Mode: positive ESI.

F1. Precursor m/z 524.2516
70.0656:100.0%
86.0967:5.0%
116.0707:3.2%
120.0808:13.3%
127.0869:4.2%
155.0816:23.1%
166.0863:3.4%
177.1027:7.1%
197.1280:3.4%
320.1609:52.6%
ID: Ion C27H34N5O6+, likely [M+H]+ of C27H33N5O6; structure open. Class: Polypeptides. tR 332 s.
Peaks: 320.1609 C16H22N3O4+; 177.1027 C10H13N2O+; 155.0816 C7H11N2O2+; 127.0869 C6H11N2O+; 120.0808 C8H10N+; 86.0967 C5H12N+; 70.0656 C4H8N+
Chance of each structure for C27H33N5O6 [M+H]+: NCC(=O)NC(Cc1ccccc1)C(=O)N1CCCC1C(=O)NCC(=O)NC(Cc1ccccc1)C(=O)O (in silico) (0.21); other (0.79)

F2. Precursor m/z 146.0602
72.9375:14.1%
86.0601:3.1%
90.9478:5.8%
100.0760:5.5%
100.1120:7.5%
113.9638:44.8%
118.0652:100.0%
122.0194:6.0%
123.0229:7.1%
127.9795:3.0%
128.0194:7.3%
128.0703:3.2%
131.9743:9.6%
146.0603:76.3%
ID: Ion formula C9H8NO+; adduct and structure open. May be an in-source fragment. tR 60 s.
Peaks: 146.0603 precursor; 118.0652 C8H8N+

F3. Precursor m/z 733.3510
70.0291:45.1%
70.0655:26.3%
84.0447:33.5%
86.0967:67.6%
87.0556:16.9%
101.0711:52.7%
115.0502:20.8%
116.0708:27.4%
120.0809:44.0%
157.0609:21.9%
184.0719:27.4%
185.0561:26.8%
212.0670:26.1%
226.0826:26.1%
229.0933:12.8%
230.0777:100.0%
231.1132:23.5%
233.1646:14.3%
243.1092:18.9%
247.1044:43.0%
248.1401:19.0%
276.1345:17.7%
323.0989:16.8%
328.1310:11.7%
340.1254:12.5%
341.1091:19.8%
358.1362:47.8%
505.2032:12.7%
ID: Ion C33H49N8O11+, likely [M+H]+ of C33H48N8O11; structure open. Class: Polypeptides. tR 328 s.
Peaks: 505.2032 C19H31N5O11+•; 358.1362 C13H20N5O7+; 340.1254 C13H18N5O6+; 328.1310 C18H14N7+; 323.0989 C13H15N4O6+; 276.1345 C14H18N3O3+; 248.1401 C13H18N3O2+; 243.1092 C9H15N4O4+; 233.1646 C14H21N2O+; 231.1132 C13H15N2O2+; 230.0777 C8H12N3O5+; 229.0933 C8H13N4O4+; 226.0826 C9H12N3O4+; 212.0670 C8H10N3O4+; 185.0561 C7H9N2O4+; 184.0719 C7H10N3O3+; 157.0609 C6H9N2O3+; 120.0809 C8H10N+; 116.0708 C5H10NO2+; 115.0502 C4H7N2O2+; 101.0711 C4H9N2O+; 87.0556 C3H7N2O+; 86.0967 C5H12N+; 84.0447 C4H6NO+; 70.0655 C4H8N+; 70.0291 C3H4NO+

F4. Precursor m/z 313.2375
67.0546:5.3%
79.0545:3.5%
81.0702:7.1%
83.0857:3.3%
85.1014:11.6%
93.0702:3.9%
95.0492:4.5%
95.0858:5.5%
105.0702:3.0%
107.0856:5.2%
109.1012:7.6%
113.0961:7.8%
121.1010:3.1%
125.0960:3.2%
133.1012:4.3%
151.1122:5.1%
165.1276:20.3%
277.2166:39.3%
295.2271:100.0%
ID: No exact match. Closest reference: FA 18:2;O3 ([M+H-H2O]+ 311.2217), shifted by +2.0157 (+H2). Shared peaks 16, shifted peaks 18. Ion formula C18H33O4+. The link is tentative. tR 624 s.
Peaks: 295.2271 C18H31O3+; 277.2166 C18H29O2+; 165.1276 C11H17O+; 151.1122 C10H15O+; 133.1012 C10H13+; 125.0960 C8H13O+; 121.1010 C9H13+; 113.0961 C7H13O+; 109.1012 C8H13+; 107.0856 C8H11+; 105.0702 C8H9+; 95.0858 C7H11+; 95.0492 C6H7O+; 93.0702 C7H9+; 85.1014 C6H13+; 83.0857 C6H11+; 81.0702 C6H9+; 79.0545 C6H7+; 67.0546 C5H7+

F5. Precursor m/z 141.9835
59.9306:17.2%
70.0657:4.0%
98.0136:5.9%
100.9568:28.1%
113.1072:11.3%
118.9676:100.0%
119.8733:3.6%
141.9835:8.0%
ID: Unknown. tR 568 s.

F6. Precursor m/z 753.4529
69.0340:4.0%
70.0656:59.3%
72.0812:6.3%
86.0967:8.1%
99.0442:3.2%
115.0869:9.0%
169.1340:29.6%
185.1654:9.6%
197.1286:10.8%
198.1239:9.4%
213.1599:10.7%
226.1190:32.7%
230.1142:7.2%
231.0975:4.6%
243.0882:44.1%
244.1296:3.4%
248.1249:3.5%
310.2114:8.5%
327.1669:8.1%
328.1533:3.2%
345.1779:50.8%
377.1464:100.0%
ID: Ion formula C35H61N8O10+; adduct and structure open. tR 263 s.
Peaks: 327.1669 C14H23N4O5+; 243.0882 C12H11N4O2+; 231.0975 C9H15N2O5+; 230.1142 C9H16N3O4+; 226.1190 C10H16N3O3+; 213.1599 C11H21N2O2+; 198.1239 C9H16N3O2+; 197.1286 C10H17N2O2+; 185.1654 C10H21N2O+; 169.1340 C9H17N2O+; 115.0869 C5H11N2O+; 86.0967 C5H12N+; 72.0812 C4H10N+; 70.0656 C4H8N+

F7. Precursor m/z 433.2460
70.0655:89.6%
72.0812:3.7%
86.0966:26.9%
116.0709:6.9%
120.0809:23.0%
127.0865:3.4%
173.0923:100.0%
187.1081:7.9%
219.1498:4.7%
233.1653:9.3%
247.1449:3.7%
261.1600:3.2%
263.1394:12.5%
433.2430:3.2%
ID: Ion C22H33N4O5+, likely [M+H]+ of C22H32N4O5; structure open. tR 226 s.
Peaks: 433.2430 precursor; 263.1394 C14H19N2O3+; 233.1653 C14H21N2O+; 219.1498 C13H19N2O+; 187.1081 C8H15N2O3+; 173.0923 C7H13N2O3+; 120.0809 C8H10N+; 116.0709 C5H10NO2+; 86.0966 C5H12N+; 70.0655 C4H8N+

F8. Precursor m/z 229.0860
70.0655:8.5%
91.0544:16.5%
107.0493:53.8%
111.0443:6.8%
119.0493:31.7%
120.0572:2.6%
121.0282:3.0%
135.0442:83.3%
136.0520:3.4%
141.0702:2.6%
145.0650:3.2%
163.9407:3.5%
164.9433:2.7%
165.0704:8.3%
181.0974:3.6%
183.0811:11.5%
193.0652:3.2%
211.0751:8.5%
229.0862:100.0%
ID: Level 2: Resveratrol | C14H12O3 | [M+H]+ | Oc1ccc(C=Cc2cc(O)cc(O)c2)cc1. Belongs to Phenylpropanoids and polyketides > Stilbenes. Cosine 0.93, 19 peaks. tR 431 s.
Peaks: 229.0862 precursor; 211.0751 C14H11O2+; 193.0652 C14H9O+; 183.0811 C13H11O+; 165.0704 C13H9+; 145.0650 C10H9O+; 141.0702 C11H9+; 135.0442 C8H7O2+ (piece *C=Cc1cc(O)cc(O)c1); 121.0282 C7H5O2+; 119.0493 C8H7O+ (piece *C=Cc1ccc(O)cc1); 111.0443 C6H7O2+ (piece *c1cc(O)cc(O)c1); 107.0493 C7H7O+; 91.0544 C7H7+ benzyl/tropylium

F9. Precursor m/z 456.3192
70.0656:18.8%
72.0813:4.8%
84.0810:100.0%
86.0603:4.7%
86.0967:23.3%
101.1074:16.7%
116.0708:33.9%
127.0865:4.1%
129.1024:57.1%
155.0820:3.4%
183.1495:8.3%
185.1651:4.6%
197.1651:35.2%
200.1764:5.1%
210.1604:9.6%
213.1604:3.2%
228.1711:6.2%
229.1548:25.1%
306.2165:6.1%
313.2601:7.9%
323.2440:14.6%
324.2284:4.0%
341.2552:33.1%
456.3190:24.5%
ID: Ion C22H42N5O5+, likely [M+H]+ of C22H41N5O5; structure open. tR 78 s.
Peaks: 456.3190 precursor; 341.2552 C17H33N4O3+; 324.2284 C17H30N3O3+; 323.2440 C17H31N4O2+; 313.2601 C16H33N4O2+; 229.1548 C11H21N2O3+; 228.1711 C11H22N3O2+; 210.1604 C11H20N3O+; 200.1764 C10H22N3O+; 197.1651 C11H21N2O+; 185.1651 C10H21N2O+; 183.1495 C10H19N2O+; 129.1024 C6H13N2O+; 127.0865 C6H11N2O+; 116.0708 C5H10NO2+; 101.1074 C5H13N2+; 86.0967 C5H12N+; 86.0603 C4H8NO+; 84.0810 C5H10N+; 72.0813 C4H10N+; 70.0656 C4H8N+
Chance of each structure for C22H41N5O5 [M+H]+: CC(C)CC(NC(=O)C(NC(=O)C(N)CCCCN)C(C)C)C(=O)N1CCCC1C(=O)O (in silico) (0.07); CCC(C)C(NC(=O)C(NC(=O)C(N)CCCCN)C(C)C)C(=O)N1CCCC1C(=O)O (in silico) (0.06); other (0.87)

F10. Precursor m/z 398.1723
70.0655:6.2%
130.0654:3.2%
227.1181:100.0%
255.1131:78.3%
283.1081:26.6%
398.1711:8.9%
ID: Ion C21H24N3O5+, likely [M+H]+ of C21H23N3O5; structure open. Class: Carboxylic acids and derivatives. tR 376 s.
Peaks: 398.1711 precursor; 283.1081 C16H15N2O3+; 255.1131 C15H15N2O2+; 227.1181 C14H15N2O+; 70.0655 C4H8N+

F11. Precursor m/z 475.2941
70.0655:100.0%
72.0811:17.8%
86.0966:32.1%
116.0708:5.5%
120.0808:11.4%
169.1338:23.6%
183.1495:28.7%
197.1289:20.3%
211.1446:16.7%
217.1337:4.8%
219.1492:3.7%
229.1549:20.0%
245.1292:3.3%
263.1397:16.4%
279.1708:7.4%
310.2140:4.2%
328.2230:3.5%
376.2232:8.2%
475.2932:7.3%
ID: Ion C25H39N4O5+, likely [M+H]+ of C25H38N4O5; structure open. Class: Polypeptides. tR 319 s.
Peaks: 475.2932 precursor; 376.2232 C20H30N3O4+; 279.1708 C15H23N2O3+; 263.1397 C14H19N2O3+; 229.1549 C11H21N2O3+; 217.1337 C13H17N2O+; 211.1446 C11H19N2O2+; 197.1289 C10H17N2O2+; 183.1495 C10H19N2O+; 169.1338 C9H17N2O+; 120.0808 C8H10N+; 116.0708 C5H10NO2+; 86.0966 C5H12N+; 72.0811 C4H10N+; 70.0655 C4H8N+
Chance of each structure for C25H38N4O5 [M+H]+: CC(C)CC(NC(=O)C1CCCN1C(=O)C(N)C(C)C)C(=O)NC(Cc1ccccc1)C(=O)O (in silico) (0.09); CCC(C)C(NC(=O)C1CCCN1C(=O)C(N)C(C)C)C(=O)NC(Cc1ccccc1)C(=O)O (in silico) (0.04); other (0.87)

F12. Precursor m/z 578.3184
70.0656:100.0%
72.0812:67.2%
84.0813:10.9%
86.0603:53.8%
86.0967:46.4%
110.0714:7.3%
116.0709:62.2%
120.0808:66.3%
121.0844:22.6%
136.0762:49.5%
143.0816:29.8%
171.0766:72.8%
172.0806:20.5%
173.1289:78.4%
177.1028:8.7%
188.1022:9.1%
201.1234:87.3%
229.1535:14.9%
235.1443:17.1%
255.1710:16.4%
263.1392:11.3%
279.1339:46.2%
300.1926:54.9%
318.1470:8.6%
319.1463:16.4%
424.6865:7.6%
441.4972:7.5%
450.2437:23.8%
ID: Ion C28H44N5O8+, likely [M+H]+ of C28H43N5O8; structure open. tR 278 s.
Peaks: 300.1926 C14H26N3O4+; 279.1339 C14H19N2O4+; 263.1392 C14H19N2O3+; 255.1710 C13H23N2O3+; 235.1443 C13H19N2O2+; 201.1234 C9H17N2O3+; 177.1028 C10H13N2O+; 173.1289 C8H17N2O2+; 171.0766 C7H11N2O3+; 143.0816 C6H11N2O2+; 136.0762 C8H10NO+; 120.0808 C8H10N+; 116.0709 C5H10NO2+; 110.0714 C5H8N3+; 86.0967 C5H12N+; 86.0603 C4H8NO+; 84.0813 C5H10N+; 72.0812 C4H10N+; 70.0656 C4H8N+

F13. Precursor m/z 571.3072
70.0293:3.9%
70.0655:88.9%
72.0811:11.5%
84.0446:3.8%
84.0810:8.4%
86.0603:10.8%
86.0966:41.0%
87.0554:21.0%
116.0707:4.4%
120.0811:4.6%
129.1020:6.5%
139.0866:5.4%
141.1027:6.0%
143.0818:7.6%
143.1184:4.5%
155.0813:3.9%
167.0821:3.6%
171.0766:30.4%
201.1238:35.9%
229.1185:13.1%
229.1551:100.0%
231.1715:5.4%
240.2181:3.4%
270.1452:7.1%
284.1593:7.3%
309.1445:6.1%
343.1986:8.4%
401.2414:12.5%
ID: Ion C25H43N6O9+, likely [M+H]+ of C25H42N6O9; structure open. Class: Polypeptides. tR 285 s.
Peaks: 401.2414 C20H35NO7+•; 343.1986 C15H27N4O5+; 309.1445 C15H21N2O5+; 270.1452 C12H20N3O4+; 231.1715 C11H23N2O3+; 229.1551 C11H21N2O3+; 229.1185 C10H17N2O4+; 201.1238 C9H17N2O3+; 171.0766 C7H11N2O3+; 143.1184 C7H15N2O+; 143.0818 C6H11N2O2+; 141.1027 C7H13N2O+; 139.0866 C7H11N2O+; 129.1020 C6H13N2O+; 120.0811 C8H10N+; 116.0707 C5H10NO2+; 87.0554 C3H7N2O+; 86.0966 C5H12N+; 86.0603 C4H8NO+; 84.0810 C5H10N+; 72.0811 C4H10N+; 70.0655 C4H8N+

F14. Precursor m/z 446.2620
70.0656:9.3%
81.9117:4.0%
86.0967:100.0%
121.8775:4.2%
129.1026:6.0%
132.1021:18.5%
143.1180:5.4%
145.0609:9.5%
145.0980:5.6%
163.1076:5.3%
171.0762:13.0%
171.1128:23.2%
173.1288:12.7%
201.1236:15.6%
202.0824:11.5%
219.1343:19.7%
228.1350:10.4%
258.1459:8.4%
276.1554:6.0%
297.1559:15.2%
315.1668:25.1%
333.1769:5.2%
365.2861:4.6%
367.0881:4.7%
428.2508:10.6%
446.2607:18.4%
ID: Ion C19H36N5O7+, likely [M+H]+ of C19H35N5O7; structure open. Class: Polypeptides. tR 171 s.
Peaks: 446.2607 precursor; 428.2508 C19H34N5O6+; 333.1769 C13H25N4O6+; 315.1668 C13H23N4O5+; 297.1559 C13H21N4O4+; 276.1554 C11H22N3O5+; 258.1459 C11H20N3O4+; 228.1350 C10H18N3O3+; 219.1343 C9H19N2O4+; 202.0824 C7H12N3O4+; 201.1236 C9H17N2O3+; 173.1288 C8H17N2O2+; 171.1128 C8H15N2O2+; 171.0762 C7H11N2O3+; 163.1076 C6H15N2O3+; 145.0980 C6H13N2O2+; 145.0609 C5H9N2O3+; 143.1180 C7H15N2O+; 132.1021 C6H14NO2+; 129.1026 C6H13N2O+; 86.0967 C5H12N+; 70.0656 C4H8N+

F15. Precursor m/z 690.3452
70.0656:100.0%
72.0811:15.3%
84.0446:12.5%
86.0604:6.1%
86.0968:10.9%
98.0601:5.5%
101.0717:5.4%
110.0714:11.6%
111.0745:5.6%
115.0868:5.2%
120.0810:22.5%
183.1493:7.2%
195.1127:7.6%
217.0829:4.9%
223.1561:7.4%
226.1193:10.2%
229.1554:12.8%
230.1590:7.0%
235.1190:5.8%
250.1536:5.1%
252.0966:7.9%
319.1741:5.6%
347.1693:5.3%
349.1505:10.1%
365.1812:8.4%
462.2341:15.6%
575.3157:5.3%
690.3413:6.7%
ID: Ion C30H49N7NaO10+, likely [M+Na]+ of C30H49N7O10; structure open. Another ion of the same compound would help confirm this. tR 294 s.
Peaks: 690.3413 precursor; 575.3157 C26H44N6NaO7+; 347.1693 C15H24N4NaO4+; 250.1536 C11H21N3NaO2+; 235.1190 C11H15N4O2+; 230.1590 C7H21N5NaO2+; 229.1554 C11H21N2O3+; 226.1193 C10H16N3O3+; 223.1561 C11H19N4O+; 195.1127 C10H15N2O2+; 183.1493 C10H19N2O+; 120.0810 C8H10N+; 115.0868 C5H11N2O+; 110.0714 C5H8N3+; 101.0717 C4H9N2O+; 98.0601 C5H8NO+; 86.0968 C5H12N+; 86.0604 C4H8NO+; 84.0446 C4H6NO+; 72.0811 C4H10N+; 70.0656 C4H8N+

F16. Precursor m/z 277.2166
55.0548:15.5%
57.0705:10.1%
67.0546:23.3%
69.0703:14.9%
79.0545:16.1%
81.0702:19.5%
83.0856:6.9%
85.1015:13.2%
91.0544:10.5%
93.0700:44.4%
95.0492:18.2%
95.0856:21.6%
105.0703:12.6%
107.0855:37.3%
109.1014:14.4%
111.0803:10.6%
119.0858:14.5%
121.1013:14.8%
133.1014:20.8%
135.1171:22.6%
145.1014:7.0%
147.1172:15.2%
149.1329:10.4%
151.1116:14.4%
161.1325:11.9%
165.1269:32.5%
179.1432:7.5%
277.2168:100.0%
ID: Ion formula C18H29O2+; adduct and structure open. tR 631 s.
Peaks: 277.2168 precursor; 179.1432 C12H19O+; 165.1269 C11H17O+; 161.1325 C12H17+; 151.1116 C10H15O+; 149.1329 C11H17+; 147.1172 C11H15+; 145.1014 C11H13+; 135.1171 C10H15+; 133.1014 C10H13+; 121.1013 C9H13+; 119.0858 C9H11+; 111.0803 C7H11O+; 109.1014 C8H13+; 107.0855 C8H11+; 105.0703 C8H9+; 95.0856 C7H11+; 95.0492 C6H7O+; 93.0700 C7H9+; 91.0544 C7H7+; 85.1015 C6H13+; 83.0856 C6H11+; 81.0702 C6H9+; 79.0545 C6H7+; 69.0703 C5H9+; 67.0546 C5H7+; 57.0705 C4H9+; 55.0548 C4H7+

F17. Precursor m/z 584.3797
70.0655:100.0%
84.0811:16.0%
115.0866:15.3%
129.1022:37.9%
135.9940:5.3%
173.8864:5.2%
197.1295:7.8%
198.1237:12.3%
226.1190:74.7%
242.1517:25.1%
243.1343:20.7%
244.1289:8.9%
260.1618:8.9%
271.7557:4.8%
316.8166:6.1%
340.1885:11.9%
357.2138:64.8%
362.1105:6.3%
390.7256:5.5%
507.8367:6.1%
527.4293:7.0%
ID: Ion C27H50N7O7+, likely [M+H]+ of C27H49N7O7; structure open. tR 183 s.
Peaks: 357.2138 C16H29N4O5+; 340.1885 C18H28O6+•; 244.1289 C10H18N3O4+; 243.1343 C11H19N2O4+; 226.1190 C10H16N3O3+; 198.1237 C9H16N3O2+; 197.1295 C10H17N2O2+; 129.1022 C6H13N2O+; 115.0866 C5H11N2O+; 84.0811 C5H10N+; 70.0655 C4H8N+
Chance of each structure for C27H49N7O7 [M+H]+: CC(C)CC(NC(=O)C(CCC(N)=O)NC(=O)C1CCCN1C(=O)C(NC(=O)C(N)CCCCN)C(C)C)C(=O)O (in silico) (0.09); CCC(C)C(NC(=O)C(CCC(N)=O)NC(=O)C1CCCN1C(=O)C(NC(=O)C(N)CCCCN)C(C)C)C(=O)O (in silico) (0.03); other (0.88)

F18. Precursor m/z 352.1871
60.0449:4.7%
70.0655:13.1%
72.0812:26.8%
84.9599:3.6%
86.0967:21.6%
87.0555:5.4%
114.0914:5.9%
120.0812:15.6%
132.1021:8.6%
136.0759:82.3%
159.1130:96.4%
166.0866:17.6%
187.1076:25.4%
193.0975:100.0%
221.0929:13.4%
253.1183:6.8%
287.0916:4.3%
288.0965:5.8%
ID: Ion C17H26N3O5+, likely [M+H]+ of C17H25N3O5; structure open. tR 208 s.
Peaks: 253.1183 C12H17N2O4+; 221.0929 C11H13N2O3+; 193.0975 C10H13N2O2+; 187.1076 C8H15N2O3+; 166.0866 C9H12NO2+; 159.1130 C7H15N2O2+; 136.0759 C8H10NO+; 132.1021 C6H14NO2+; 120.0812 C8H10N+; 114.0914 C6H12NO+; 87.0555 C3H7N2O+; 86.0967 C5H12N+; 72.0812 C4H10N+; 70.0655 C4H8N+; 60.0449 C2H6NO+
Chance of each structure for C17H25N3O5 [M+H]+: Gly-Tyr-Ile, CCC(C)C(NC(=O)C(Cc1ccc(O)cc1)NC(=O)CN)C(=O)O (0.12); Gly-Tyr-Leu, CC(C)CC(NC(=O)C(Cc1ccc(O)cc1)NC(=O)CN)C(=O)O (0.10); other (0.78)

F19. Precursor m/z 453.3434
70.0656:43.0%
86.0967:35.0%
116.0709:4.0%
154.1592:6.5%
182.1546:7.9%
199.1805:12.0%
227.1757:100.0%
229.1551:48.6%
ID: Ion formula C24H45N4O4+; adduct and structure open. Class: Carboxylic acids and derivatives. tR 370 s.
Peaks: 229.1551 C11H21N2O3+; 227.1757 C12H23N2O2+; 199.1805 C11H23N2O+; 182.1546 C11H20NO+; 154.1592 C10H20N+; 116.0709 C5H10NO2+; 86.0967 C5H12N+; 70.0656 C4H8N+

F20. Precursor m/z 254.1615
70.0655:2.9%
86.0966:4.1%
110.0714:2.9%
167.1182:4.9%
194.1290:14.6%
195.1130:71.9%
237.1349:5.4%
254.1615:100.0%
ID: Ion formula C11H20N5O2+; adduct and structure open. Class: Carboxylic acids and derivatives. tR 41 s.
Peaks: 254.1615 precursor; 237.1349 C11H17N4O2+; 195.1130 C10H15N2O2+; 194.1290 C10H16N3O+; 167.1182 C9H15N2O+; 110.0714 C5H8N3+; 86.0966 C5H12N+; 70.0655 C4H8N+

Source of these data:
Species: Roseburia hominis
Instrument: Q Exactive
Study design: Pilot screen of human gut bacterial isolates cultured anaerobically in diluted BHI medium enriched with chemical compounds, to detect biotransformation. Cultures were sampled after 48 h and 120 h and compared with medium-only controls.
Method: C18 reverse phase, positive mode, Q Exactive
Time: 120 h
Extract: methanol-water (1:1)
Setting: anaerobic culture
Medium: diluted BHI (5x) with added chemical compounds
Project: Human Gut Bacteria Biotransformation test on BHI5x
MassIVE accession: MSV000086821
